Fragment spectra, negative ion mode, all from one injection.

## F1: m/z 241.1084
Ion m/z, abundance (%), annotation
59.014, 47, C2H3O2-
69.034, 5, C4H5O-
69.092, 7, 
72.993, 4, 
78.919, 37, 
107.087, 14, C8H11-
119.086, 2, 
151.076, 3, 
181.087, 13, C10H13O3- loss of C2H4O2
196.961, 3, 
199.098, 100, C10H15O4- loss of C2H2O
200.101, 3, 
241.108, 3, precursor
Result: Ion formula C12H17O5-; adduct and structure open. Estimated probability 1.00. CE 27.5.

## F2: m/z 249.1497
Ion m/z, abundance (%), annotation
107.050, 3, C7H7O-
109.066, 2, C7H9O-
133.066, 5, C9H9O-
135.045, 2, C8H7O2-
149.061, 9, C9H9O2-
151.077, 35, C9H11O2- loss of C6H10O
162.069, 5, C10H10O2-•
163.076, 2, C10H11O2- loss of C5H10O
173.061, 4, 
187.077, 9, C12H11O2- loss of C3H10O
189.129, 4, C13H17O- loss of C2H4O2
205.087, 3, C12H13O3- loss of C3H8
231.139, 6, C15H19O2- loss of H2O
249.150, 100, precursor
Result: Likely formula C15H22O3 ([M-H]-, ion C15H21O3-). Estimated probability 0.99. CE 27.5.
Possible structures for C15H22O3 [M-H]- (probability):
- Cc1cc2c(cc1O)C(C)(O)C(O)CC2C(C)C 0.31
- none of these 0.69

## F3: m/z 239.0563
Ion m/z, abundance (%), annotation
72.993, 7, 
87.009, 12, C3H3O3-
91.055, 6, 
93.034, 3, 
106.043, 3, 
107.050, 46, C7H7O- (piece *Cc1ccc(O)cc1)
121.030, 6, C7H5O2-
133.066, 22, C9H9O-
135.045, 4, C8H7O2-
149.061, 64, C9H9O2- loss of C2H2O4
177.056, 56, C10H9O3- loss of CH2O3
179.035, 85, C9H7O4- (piece *C(O)(Cc1ccc(O)cc1)C(=O)O)
195.066, 9, C10H11O4- loss of CO2
239.056, 100, precursor
Result: Neutral formula C11H12O6 ([M-H]-); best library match Eucomic acid, SMILES O=C(O)CC(O)(Cc1ccc(O)cc1)C(=O)O. Class: Phenylpropanoids and polyketides / Phenylpropanoic acids. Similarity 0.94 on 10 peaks. CE 27.5.

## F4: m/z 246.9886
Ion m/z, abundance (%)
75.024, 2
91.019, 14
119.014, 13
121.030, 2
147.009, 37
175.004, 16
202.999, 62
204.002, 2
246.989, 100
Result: Likely formula C11H4O7 ([M-H]-, ion C11H3O7-). Estimated probability 0.99. CE 27.5.
Possible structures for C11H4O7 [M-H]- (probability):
- O=C1Cc2c(c3oc(=O)oc3c3oc(=O)oc23)C1 0.07
- 8-(hydroxymethyl)furo[3,4-f][2]benzofuran-1,3,5,7-tetrone, O=c1oc(=O)c2c(CO)c3c(=O)oc(=O)c3cc12 0.05
- 8-methoxyfuro[3,4-f][2]benzofuran-1,3,5,7-tetrone, COc1c2c(=O)oc(=O)c2cc2c(=O)oc(=O)c12 0.03
- none of these 0.85

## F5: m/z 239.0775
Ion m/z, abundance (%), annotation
59.014, 100, C2H3O2-
71.014, 11, C3H3O2-
85.029, 7, C4H5O2-
87.009, 7, C3H3O3-
89.024, 12, C3H5O3-
101.024, 7, C4H5O3-
131.035, 5, C5H7O4-
136.968, 2, 
140.960, 22, 
161.046, 7, C6H9O5- loss of C2H6O3
165.040, 3, 
179.056, 21, C6H11O6- loss of C2H4O2
221.066, 9, C8H13O7- loss of H2O
239.078, 7, precursor
Result: Ion formula C8H15O8-; adduct and structure open. Likely class: Organooxygen compounds. Estimated probability 1.00. CE 27.5.

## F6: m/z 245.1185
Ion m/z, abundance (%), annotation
159.045, 10, C10H7O2- loss of C5H10O
173.061, 6, C11H9O2- loss of C4H8O
187.077, 5, C12H11O2- loss of C3H6O
197.061, 47, C13H9O2- loss of C2H8O
198.068, 9, 
201.056, 9, C12H9O3- loss of C3H8
201.092, 8, C13H13O2- loss of C2H4O
211.077, 11, C14H11O2- loss of CH6O
213.092, 100, C14H13O2- loss of CH4O
215.071, 28, C13H11O3- loss of C2H6
227.108, 7, C15H15O2- loss of H2O
229.087, 5, C14H13O3- loss of CH4
230.095, 39, C14H14O3-•
245.118, 73, precursor
Result: Likely formula C15H18O3 ([M-H]-, ion C15H17O3-). Estimated probability 0.99. CE 27.5.
Possible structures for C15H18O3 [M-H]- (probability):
- CC=C(C=CCO)C=Cc1cc(O)cc(OC)c1 0.06
- CC=CC=CC=Cc1c(O)ccc(OC)c1CO (in silico) 0.05
- COC(C)=CC=C(C)C=Cc1cc(O)cc(O)c1 0.04
- COc1c(C=CC=O)ccc(O)c1CC=C(C)C 0.03
- none of these 0.82

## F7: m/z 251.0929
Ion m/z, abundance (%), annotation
69.035, 3, 
81.035, 2, 
97.030, 2, 
111.009, 2, 
124.017, 18, C6H4O3-•
125.025, 88, C6H5O3-
135.009, 2, 
136.988, 2, 
139.003, 3, 
140.012, 4, 
168.007, 2, 
169.014, 78, C7H5O5- loss of C6H10
251.093, 100, precursor
Result: Likely formula C13H16O5 ([M-H]-, ion C13H15O5-). Likely class: Benzene and substituted derivatives. Estimated probability 0.99. CE 27.5.
Possible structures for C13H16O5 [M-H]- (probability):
- hex-3-enyl 3,4,5-trihydroxybenzoate, CCC=CCCOC(=O)c1cc(O)c(O)c(O)c1 0.33
- none of these 0.67

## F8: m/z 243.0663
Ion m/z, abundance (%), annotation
69.035, 35, C4H5O-
79.019, 11, C5H3O-
97.030, 20, C5H5O2-
107.014, 16, 
108.022, 64, C6H4O2-•
109.030, 4, C6H5O2-
111.009, 5, C5H3O3-
121.029, 3, 
125.025, 34, C6H5O3-
135.009, 67, 
137.025, 4, C7H5O3-
152.012, 100, C7H4O4-•
197.062, 4, C13H9O2- loss of CH2O2
243.066, 11, precursor
Result: Likely formula C14H12O4 ([M-H]-, ion C14H11O4-). Likely class: Benzene and substituted derivatives. Estimated probability 0.99. CE 27.5.
Possible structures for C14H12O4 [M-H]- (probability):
- Benzyl 2,5-dihydroxybenzoate, O=C(OCc1ccccc1)c1cc(O)ccc1O 0.49
- 1-(2,5-dihydroxyphenyl)-2-hydroxy-2-phenylethanone, O=C(c1cc(O)ccc1O)C(O)c1ccccc1 0.05
- none of these 0.46

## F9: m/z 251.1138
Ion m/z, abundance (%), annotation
57.035, 7, C3H5O-
59.014, 89, C2H3O2-
71.014, 100, C3H3O2-
73.030, 36, C3H5O2-
83.014, 19, C4H3O2-
85.030, 51, C4H5O2-
89.024, 19, C3H5O3-
95.014, 8, C5H3O2-
99.009, 12, C4H3O3-
101.025, 84, C4H5O3-
113.025, 34, C5H5O3-
159.030, 10, 
161.046, 40, C6H9O5- loss of C4H10O2
251.114, 22, precursor
Result: Ion formula C10H19O7-; adduct and structure open. Estimated probability 1.00. CE 27.5.

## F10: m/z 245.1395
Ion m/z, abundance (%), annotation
59.014, 50, C2H3O2-
127.113, 5, C8H15O-
155.108, 2, 
157.124, 21, C9H17O2- loss of C3H4O3
185.118, 15, C10H17O3- loss of C2H4O2
203.129, 100, C10H19O4- loss of C2H2O
204.133, 3, 
245.140, 4, precursor
Result: Ion formula C12H21O5-; adduct and structure open. Estimated probability 1.00. CE 27.5.

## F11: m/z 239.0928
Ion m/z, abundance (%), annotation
59.014, 100, C2H3O2-
72.993, 18, C2HO3-
87.009, 6, C3H3O3-
91.055, 13, C7H7-
107.050, 17, C7H7O-
121.030, 8, C7H5O2-
133.066, 8, C9H9O-
141.056, 10, C7H9O3- loss of C5H6O2
149.061, 47, C9H9O2- loss of C3H6O3
163.040, 8, C9H7O3- loss of C3H8O2
177.056, 32, C10H9O3- loss of C2H6O2
179.035, 42, C9H7O4- loss of C3H8O
195.103, 34, C11H15O3- loss of CO2
239.093, 27, precursor
Result: Ion formula C12H15O5-; adduct and structure open. Estimated probability 0.99. CE 27.5.

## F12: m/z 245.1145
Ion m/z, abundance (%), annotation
74.025, 4, 
82.030, 5, C4H4NO-
84.045, 8, C4H6NO-
87.009, 3, 
87.045, 5, C4H7O2-
99.045, 5, C5H7O2-
109.041, 12, C5H5N2O-
116.072, 71, C5H10NO2-
127.052, 100, C5H7N2O2-
128.036, 91, C5H6NO3-
145.062, 26, C5H9N2O3-
209.093, 13, C10H13N2O3- loss of 2 H2O
227.104, 39, C10H15N2O4- loss of H2O
245.114, 34, precursor
Result: Likely formula C10H18N2O5 ([M-H]-, ion C10H17N2O5-). Likely class: Carboxylic acids and derivatives. Estimated probability 1.00. CE 27.5.
Possible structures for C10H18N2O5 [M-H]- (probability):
- CCC(CNC(=O)CCC(N)C(=O)O)C(=O)O (in silico) 0.24
- none of these 0.76

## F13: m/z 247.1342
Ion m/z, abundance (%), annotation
57.034, 9, C3H5O-
69.066, 13, 
93.071, 13, C7H9-
97.066, 11, C6H9O-
107.050, 9, C7H7O-
109.066, 7, C7H9O-
133.103, 7, C10H13-
135.082, 12, C9H11O-
151.077, 10, C9H11O2- loss of C6H8O
165.092, 23, C10H13O2- loss of C5H6O
185.134, 8, C14H17- loss of CH2O3
187.113, 9, C13H15O- loss of C2H4O2
203.144, 82, C14H19O- loss of CO2
247.134, 100, precursor
Result: Ion formula C15H19O3-; adduct and structure open. Estimated probability 1.00. CE 27.5.

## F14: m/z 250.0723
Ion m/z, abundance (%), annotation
71.014, 4, 
83.014, 35, C4H3O2-
107.038, 100, C6H5NO-•
118.030, 5, C7H4NO-
122.061, 19, C7H8NO-
134.025, 30, C7H4NO2-
144.046, 3, 
146.061, 18, C9H8NO-
163.041, 5, C9H7O3- loss of C3H5NO2
163.064, 7, 
174.056, 3, 
178.088, 13, C10H12NO2- loss of C2O3
206.082, 60, C11H12NO3- loss of CO2
250.072, 20, precursor
Result: Likely formula C12H13NO5 ([M-H]-, ion C12H12NO5-). Estimated probability 1.00. CE 27.5.

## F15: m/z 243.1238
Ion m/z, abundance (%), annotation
71.050, 3, C4H7O-
73.029, 2, 
97.030, 5, C5H5O2-
99.009, 18, C4H3O3- (piece *C(=O)CCC(=O)O)
110.037, 3, 
111.009, 2, 
125.098, 6, C8H13O-
163.113, 7, C11H15O- loss of CH4O4
181.124, 17, C11H17O2- loss of CH2O3
199.134, 17, C11H19O3- loss of CO2
207.103, 33, C12H15O3- loss of 2 H2O
225.113, 68, C12H17O4- loss of H2O
226.117, 4, 
243.124, 100, precursor
Result: 4-Oxododecanedioic acid, C12H20O5, [M-H]-, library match (level 2). SMILES O=C(O)CCCCCCCC(=O)CCC(=O)O. Class: Organic acids and derivatives / Keto acids and derivatives. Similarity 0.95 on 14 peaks. CE 27.5.

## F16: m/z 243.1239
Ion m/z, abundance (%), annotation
57.034, 5, C3H5O-
59.014, 72, C2H3O2-
73.029, 5, C3H5O2-
111.009, 4, C5H3O3-
128.036, 3, 
137.097, 2, 
139.113, 49, C9H15O-
181.123, 32, C11H17O2- loss of CH2O3
183.103, 64, C10H15O3- loss of C2H4O2
199.134, 19, C11H19O3- loss of CO2
201.093, 2, 
207.103, 7, C12H15O3- loss of 2 H2O
225.113, 30, C12H17O4- loss of H2O
243.124, 100, precursor
Result: Ion formula C12H19O5-; adduct and structure open. Estimated probability 1.00. CE 27.5.

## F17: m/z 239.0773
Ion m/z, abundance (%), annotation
59.014, 100, C2H3O2-
85.030, 4, C4H5O2-
87.009, 8, C3H3O3-
103.022, 26, 
133.033, 8, 
140.960, 6, 
142.984, 5, CH3O8- loss of C7H12
151.044, 13, 
161.046, 7, C6H9O5- loss of C2H6O3
165.056, 7, 
177.055, 4, 
179.056, 25, C6H11O6- loss of C2H4O2
195.065, 4, 
221.066, 4, 
Result: Ion formula C8H15O8-; adduct and structure open. Estimated probability 1.00. CE 27.5.

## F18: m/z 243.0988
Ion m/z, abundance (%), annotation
82.030, 20, C4H4NO-
84.045, 5, C4H6NO-
96.046, 10, C5H6NO-
98.061, 15, C5H8NO-
109.041, 7, C5H5N2O-
127.052, 22, C5H7N2O2-
128.036, 100, C5H6NO3-
145.062, 33, C5H9N2O3- loss of C5H6O2
163.088, 3, 
169.099, 2, 
195.078, 2, 
213.088, 8, C9H13N2O4- loss of CH2O
243.099, 31, precursor
Result: Likely formula C10H16N2O5 ([M-H]-, ion C10H15N2O5-). Likely class: Carboxylic acids and derivatives. Estimated probability 0.99. CE 27.5.

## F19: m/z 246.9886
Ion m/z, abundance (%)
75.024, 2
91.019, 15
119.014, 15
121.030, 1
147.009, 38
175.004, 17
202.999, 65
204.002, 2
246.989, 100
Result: Likely formula C11H4O7 ([M-H]-, ion C11H3O7-). Estimated probability 0.99. CE 27.5.
Possible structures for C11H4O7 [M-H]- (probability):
- O=C1Cc2c(c3oc(=O)oc3c3oc(=O)oc23)C1 0.07
- 8-(hydroxymethyl)furo[3,4-f][2]benzofuran-1,3,5,7-tetrone, O=c1oc(=O)c2c(CO)c3c(=O)oc(=O)c3cc12 0.05
- 8-methoxyfuro[3,4-f][2]benzofuran-1,3,5,7-tetrone, COc1c2c(=O)oc(=O)c2cc2c(=O)oc(=O)c12 0.03
- none of these 0.85

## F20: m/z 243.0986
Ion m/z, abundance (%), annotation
82.030, 21, C4H4NO-
84.046, 6, C4H6NO-
96.046, 10, C5H6NO-
98.061, 16, C5H8NO-
109.041, 6, C5H5N2O-
110.025, 5, C5H4NO2-
125.036, 3, 
127.052, 20, C5H7N2O2-
128.036, 100, C5H6NO3-
145.062, 36, C5H9N2O3- loss of C5H6O2
151.088, 3, 
163.088, 3, 
213.088, 8, C9H13N2O4- loss of CH2O
243.099, 34, precursor
Result: Likely formula C10H16N2O5 ([M-H]-, ion C10H15N2O5-). Likely class: Carboxylic acids and derivatives. Estimated probability 0.99. CE 27.5.

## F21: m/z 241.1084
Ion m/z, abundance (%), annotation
57.035, 6, C3H5O-
59.014, 100, C2H3O2-
99.045, 2, 
119.087, 4, 
137.097, 7, C9H13O-
163.077, 2, 
179.108, 4, C11H15O2- loss of CH2O3
181.087, 18, C10H13O3- loss of C2H4O2
197.118, 39, C11H17O3- loss of CO2
223.098, 2, 
241.108, 14, precursor
Result: Ion formula C12H17O5-; adduct and structure open. Estimated probability 1.00. CE 27.5.

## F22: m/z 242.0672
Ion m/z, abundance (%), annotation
82.030, 50, C4H4NO-
83.014, 14, C4H3O2-
96.046, 80, C5H6NO-
97.030, 12, C5H5O2-
98.025, 12, C4H4NO2-
100.040, 15, C4H6NO2-
107.050, 17, C7H7O-
124.041, 11, C6H6NO2-
126.020, 17, C5H4NO3-
128.035, 30, C5H6NO3-
137.061, 12, C8H9O2-
145.062, 12, 
150.056, 16, C8H8NO2- loss of C2H4O4
242.067, 100, precursor
Result: Ion formula probably C10H12NO6-. Estimated probability 0.89. CE 27.5.

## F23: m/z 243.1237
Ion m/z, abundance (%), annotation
59.014, 4, 
71.050, 2, 
73.030, 100, C3H5O2-
97.030, 3, 
99.009, 12, C4H3O3-
125.097, 17, C8H13O-
163.113, 5, C11H15O- loss of CH4O4
169.087, 7, C9H13O3- loss of C3H6O2
181.124, 19, C11H17O2- loss of CH2O3
199.134, 24, C11H19O3- loss of CO2
201.113, 7, C10H17O4- loss of C2H2O
207.103, 23, C12H15O3- loss of 2 H2O
225.113, 44, C12H17O4- loss of H2O
243.124, 66, precursor
Result: Likely formula C12H20O5 ([M-H]-, ion C12H19O5-). Estimated probability 0.99. CE 27.5.

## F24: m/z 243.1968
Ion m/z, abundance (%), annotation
59.014, 3, C2H3O2-
67.019, 4, C4H3O-
85.004, 6, 
99.009, 2, 
111.009, 8, 
112.988, 2, 
116.929, 3, 
128.036, 3, 
181.161, 3, 
195.176, 5, C13H23O- loss of CH4O2
197.191, 77, C13H25O- loss of CH2O2
198.194, 4, 
225.186, 2, 
243.197, 100, precursor
Result: Ion formula C14H27O3-; adduct and structure open. Likely class: Fatty Acyls. Estimated probability 1.00. CE 27.5.

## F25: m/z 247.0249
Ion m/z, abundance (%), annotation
119.050, 2, 
135.046, 1, 
145.030, 3, C9H5O2-
147.045, 4, C9H7O2- loss of C3O4
163.040, 3, C9H7O3- loss of C3O3
173.025, 4, 
174.032, 1, 
175.040, 3, C10H7O3- loss of C2O3
190.027, 3, C10H6O4-•
191.035, 14, C10H7O4- loss of C2O2
201.019, 1, 
203.035, 1, C11H7O4- loss of CO2
219.030, 5, C11H7O5- loss of CO
247.025, 100, precursor
Result: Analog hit: Brevifolincarboxylic acid | O=C1CC(C(=O)O)c2c1oc(=O)c1cc(O)c(O)c(O)c21 | [M-H]- | delta -43.9898 | -CO2. Likely C12H8O6, observed as [M-H]-. Most simply a carboxyl group missing, position undetermined. The link is tentative. CE 27.5.

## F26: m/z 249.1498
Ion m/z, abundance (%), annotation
83.050, 1, C5H7O-
85.030, 4, C4H5O2-
119.087, 2, C9H11-
139.077, 2, C8H11O2-
149.061, 1, C9H9O2-
161.061, 1, C10H9O2- loss of C5H12O
163.113, 1, C11H15O- loss of C4H6O2
175.076, 4, C11H11O2- loss of C4H10O
187.149, 1, C14H19- loss of CH2O3
189.092, 1, C12H13O2- loss of C3H8O
205.015, 1, 
205.089, 1, 
231.139, 1, C15H19O2- loss of H2O
249.150, 100, precursor
Result: Likely formula C15H22O3 ([M-H]-, ion C15H21O3-). Estimated probability 0.99. CE 27.5.
Possible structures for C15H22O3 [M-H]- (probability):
- Hydroxyvalerenic Acid, CC(=CC1CCC(C)C2C1=C(C)CC2O)C(=O)O 0.20
- Sterpuric acid, CC1=C2CC(C)(C(=O)O)CC2CC2(C)CCC12O 0.06
- C=C1CCC(=O)C(C)CCC2C1CC2(C)C(=O)O (in silico) 0.03
- none of these 0.71

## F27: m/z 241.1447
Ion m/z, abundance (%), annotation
83.050, 3, C5H7O-
97.066, 12, C6H9O-
111.082, 10, C7H11O-
163.113, 3, C11H15O- loss of C2H6O3
165.129, 100, C11H17O- loss of C2H4O3
166.132, 2, 
197.155, 18, 
209.118, 3, C12H17O3- loss of CH4O
241.144, 4, precursor
Result: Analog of 9-methoxycarbonyldec-9-enoic acid (C=C(CCCCCCCC(=O)O)C(=O)OC); mass difference +14.0157, +CH2. Likely C13H22O4, observed as [M-H]-. Probably one more CH2 (methylated form or homolog); the site is not known. The formula is firmer than the structure. CE 27.5.

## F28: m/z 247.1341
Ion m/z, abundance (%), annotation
133.066, 8, C9H9O-
161.061, 10, C10H9O2- loss of C5H10O
185.061, 7, C12H9O2- loss of C3H10O
186.069, 30, C12H10O2-•
189.056, 5, C11H9O3- loss of C4H10
189.092, 3, C12H13O2- loss of C3H6O
202.998, 2, 
203.108, 8, C13H15O2- loss of C2H4O
204.079, 7, C12H12O3-•
205.124, 4, C13H17O2- loss of C2H2O
214.100, 5, C14H14O2-•
229.124, 15, C15H17O2- loss of H2O
232.110, 2, 
247.134, 100, precursor
Result: Ion formula C15H19O3-; adduct and structure open. Estimated probability 1.00. CE 27.5.

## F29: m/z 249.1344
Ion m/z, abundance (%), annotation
55.019, 16, C3H3O-
57.035, 8, C3H5O-
59.014, 94, C2H3O2-
71.014, 83, C3H3O2-
73.030, 41, C3H5O2-
83.014, 25, C4H3O2-
85.030, 47, C4H5O2-
89.024, 7, C3H5O3-
95.014, 8, C5H3O2-
99.009, 13, C4H3O3-
101.025, 100, C4H5O3-
113.025, 36, C5H5O3-
161.045, 20, C6H9O5- loss of C5H12O
249.134, 21, precursor
Result: Likely formula C11H22O6 ([M-H]-, ion C11H21O6-). Estimated probability 0.99. CE 27.5.

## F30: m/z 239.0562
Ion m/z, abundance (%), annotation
87.009, 12, C3H3O3-
93.035, 2, 
106.042, 4, 
107.050, 45, C7H7O- (piece *Cc1ccc(O)cc1)
121.030, 5, C7H5O2-
133.066, 21, C9H9O-
135.045, 6, C8H7O2-
149.061, 50, C9H9O2- loss of C2H2O4
177.056, 57, C10H9O3- loss of CH2O3
179.035, 100, C9H7O4- (piece *C(O)(Cc1ccc(O)cc1)C(=O)O)
180.038, 4, 
195.066, 8, C10H11O4- loss of CO2
221.046, 4, C11H9O5- loss of H2O
239.056, 98, precursor
Result: Eucomic acid, C11H12O6, [M-H]-, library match (level 2). SMILES O=C(O)CC(O)(Cc1ccc(O)cc1)C(=O)O Isomers are not excluded. (Phenylpropanoids and polyketides > Phenylpropanoic acids). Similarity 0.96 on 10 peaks. CE 27.5.

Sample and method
Species named by the depositors: Stachyurus yunnanensis
Mass spectrometer: Q Exactive
Title: Reference metabolome of Stachyurus yunnanensis, several tissues, redundant spectra removed
